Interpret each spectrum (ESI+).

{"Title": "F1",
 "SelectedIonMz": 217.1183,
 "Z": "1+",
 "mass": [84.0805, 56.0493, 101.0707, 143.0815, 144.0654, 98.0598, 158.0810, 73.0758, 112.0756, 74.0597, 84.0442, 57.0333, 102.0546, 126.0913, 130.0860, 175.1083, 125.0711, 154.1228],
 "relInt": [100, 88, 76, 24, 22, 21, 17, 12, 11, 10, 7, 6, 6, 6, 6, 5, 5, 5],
 "label": ["C5H10N+ (loss of C4H7NO4)", "C3H6N+ (loss of C6H11NO4)", "C4H9N2O+ (loss of C5H8O3)", "C6H11N2O2+ (loss of C3H6O2)", "C6H10NO3+ (loss of C3H7NO)", "C5H8NO+ (loss of C4H9NO3)", "C7H12NO3+ (loss of C2H5NO)", "C3H9N2+ (loss of C6H8O4)", "C6H10NO+ (loss of C3H7NO3)", "C3H8NO+ (loss of C6H9NO3)", "C4H6NO+ (loss of C5H11NO3)", "C3H5O+ (loss of C6H12N2O3)", "C4H8NO2+ (loss of C5H9NO2)", "C7H12NO+ (loss of C2H5NO3)", "C6H12NO2+ (loss of C3H5NO2)", "C7H15N2O3+ (loss of C2H2O)", "C6H9N2O+ (loss of C3H8O3)", ""]}
Annotation: C9H17N2O4+; most likely C9H16N2O4 as [M+H]+. No structure assigned. Class: Carboxylic acids and derivatives. Confidence 0.93. RT 1.5 min.
Candidates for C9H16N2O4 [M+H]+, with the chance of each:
2,5-Bis(acetylamino)pentanoic acid, CC(=O)NCCCC(NC(C)=O)C(=O)O, p=0.08
CCC(=O)NCCC(NC(C)=O)C(=O)O (in silico), p=0.03
other, p=0.89

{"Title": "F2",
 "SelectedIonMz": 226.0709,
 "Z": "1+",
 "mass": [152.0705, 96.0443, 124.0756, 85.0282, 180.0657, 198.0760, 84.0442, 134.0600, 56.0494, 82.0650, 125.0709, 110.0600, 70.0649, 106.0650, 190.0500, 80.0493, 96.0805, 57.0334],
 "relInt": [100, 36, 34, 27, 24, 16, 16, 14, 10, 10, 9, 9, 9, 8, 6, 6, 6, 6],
 "label": ["C8H10NO2+ (loss of C2H2O3)", "C5H6NO+ (loss of C5H6O4)", "C7H10NO+ (loss of C3H2O4)", "C4H5O2+ (loss of C6H7NO3)", "C9H10NO3+ (loss of CH2O2)", "C9H12NO4+ (loss of CO)", "C4H6NO+ (loss of C6H6O4)", "C8H8NO+ (loss of C2H4O4)", "C3H6N+ (loss of C7H6O5)", "C5H8N+ (loss of C5H4O5)", "", "C6H8NO+ (loss of C4H4O4)", "C4H8N+ (loss of C6H4O5)", "C7H8N+ (loss of C3H4O5)", "C10H8NO3+ (loss of 2 H2O)", "C5H6N+ (loss of C5H6O5)", "C6H10N+ (loss of C4H2O5)", "C3H5O+ (loss of C7H7NO4)"]}
Annotation: Composition C10H12NO5+; not identified further. Class: Carboxylic acids and derivatives. Confidence 1.00. RT 1.5 min.

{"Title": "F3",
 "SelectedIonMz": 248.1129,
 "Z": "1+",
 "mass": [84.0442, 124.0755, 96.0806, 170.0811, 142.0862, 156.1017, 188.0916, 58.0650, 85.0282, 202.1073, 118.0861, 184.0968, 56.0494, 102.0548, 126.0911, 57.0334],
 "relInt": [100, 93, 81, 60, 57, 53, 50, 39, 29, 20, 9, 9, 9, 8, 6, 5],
 "label": ["C4H6NO+ (loss of C6H12O5)", "C7H10NO+ (loss of C3H8O5)", "C6H10N+ (loss of C4H8O6)", "C8H12NO3+ (loss of C2H6O3)", "C7H12NO2+ (loss of C3H6O4)", "C8H14NO2+ (loss of C2H4O4)", "C8H14NO4+ (loss of C2H4O2)", "C3H8N+ (loss of C7H10O6)", "C4H5O2+ (loss of C6H13NO4)", "C9H16NO4+ (loss of CH2O2)", "C5H12NO2+ (loss of C5H6O4)", "C9H14NO3+ (loss of CH2O2 + H2O)", "C3H6N+ (loss of C7H12O6)", "C4H8NO2+ (loss of C6H10O4)", "C7H12NO+ (loss of C3H6O5)", "C3H5O+ (loss of C7H13NO5)"]}
Annotation: C10H18NO6+; most likely C10H17NO6 as [M+H]+. No structure assigned. Class: Carboxylic acids and derivatives. Confidence 1.00. RT 1.4 min.
Candidates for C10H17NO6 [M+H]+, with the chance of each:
CCC(NC(CCC(=O)O)C(=O)O)C(=O)OC (in silico), p=0.19
other, p=0.81

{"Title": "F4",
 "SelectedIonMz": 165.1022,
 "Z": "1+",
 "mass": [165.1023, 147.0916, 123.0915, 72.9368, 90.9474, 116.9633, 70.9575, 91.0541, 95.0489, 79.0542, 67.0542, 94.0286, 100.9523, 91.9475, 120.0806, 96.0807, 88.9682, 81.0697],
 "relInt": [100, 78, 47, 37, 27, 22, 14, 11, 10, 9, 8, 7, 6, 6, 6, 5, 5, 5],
 "label": ["C9H13N2O+ precursor", "C9H11N2+ (loss of H2O)", "C7H11N2+ (loss of C2H2O)", "", "", "", "", "C7H7+ (loss of C2H6N2O)", "C6H7O+ (loss of C3H6N2)", "C6H7+ (loss of C3H6N2O)", "C5H7+ (loss of C4H6N2O)", "C5H4NO+ (loss of C4H9N)", "", "", "C8H10N+ (loss of CH3NO)", "C6H10N+ (loss of C3H3NO)", "", "C6H9+ (loss of C3H4N2O)"]}
Annotation: C9H13N2O+; most likely C9H12N2O as [M+H]+. No structure assigned. Confidence 0.98. RT 1.5 min.

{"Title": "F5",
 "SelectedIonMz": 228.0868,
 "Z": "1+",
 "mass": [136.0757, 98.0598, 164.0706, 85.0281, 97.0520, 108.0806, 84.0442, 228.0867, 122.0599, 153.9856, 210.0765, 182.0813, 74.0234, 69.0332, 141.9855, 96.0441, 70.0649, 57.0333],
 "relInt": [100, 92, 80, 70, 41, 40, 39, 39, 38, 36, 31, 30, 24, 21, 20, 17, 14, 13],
 "label": ["C8H10NO+ (loss of C2H4O4)", "C5H8NO+ (loss of C5H6O4)", "C9H10NO2+ (loss of CH2O2 + H2O)", "C4H5O2+ (loss of C6H9NO3)", "", "C7H10N+ (loss of C3H4O5)", "C4H6NO+ (loss of C6H8O4)", "C10H14NO5+ precursor", "C7H8NO+ (loss of C3H6O4)", "", "C10H12NO4+ (loss of H2O)", "C9H12NO3+ (loss of CH2O2)", "C2H4NO2+ (loss of C8H10O3)", "C4H5O+ (loss of C6H9NO4)", "", "C5H6NO+ (loss of C5H8O4)", "C4H8N+ (loss of C6H6O5)", "C3H5O+ (loss of C7H9NO4)"]}
Annotation: Composition C10H14NO5+; not identified further. Class: Carboxylic acids and derivatives. Confidence 1.00. RT 1.5 min.

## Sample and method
Species: Amycolatopsis japonicum
MS platform: Orbitrap ID-X
Preparation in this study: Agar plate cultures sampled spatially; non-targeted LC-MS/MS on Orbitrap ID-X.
Setting: agar plate
Genotype: EDDS gene deletion mutant
Dataset: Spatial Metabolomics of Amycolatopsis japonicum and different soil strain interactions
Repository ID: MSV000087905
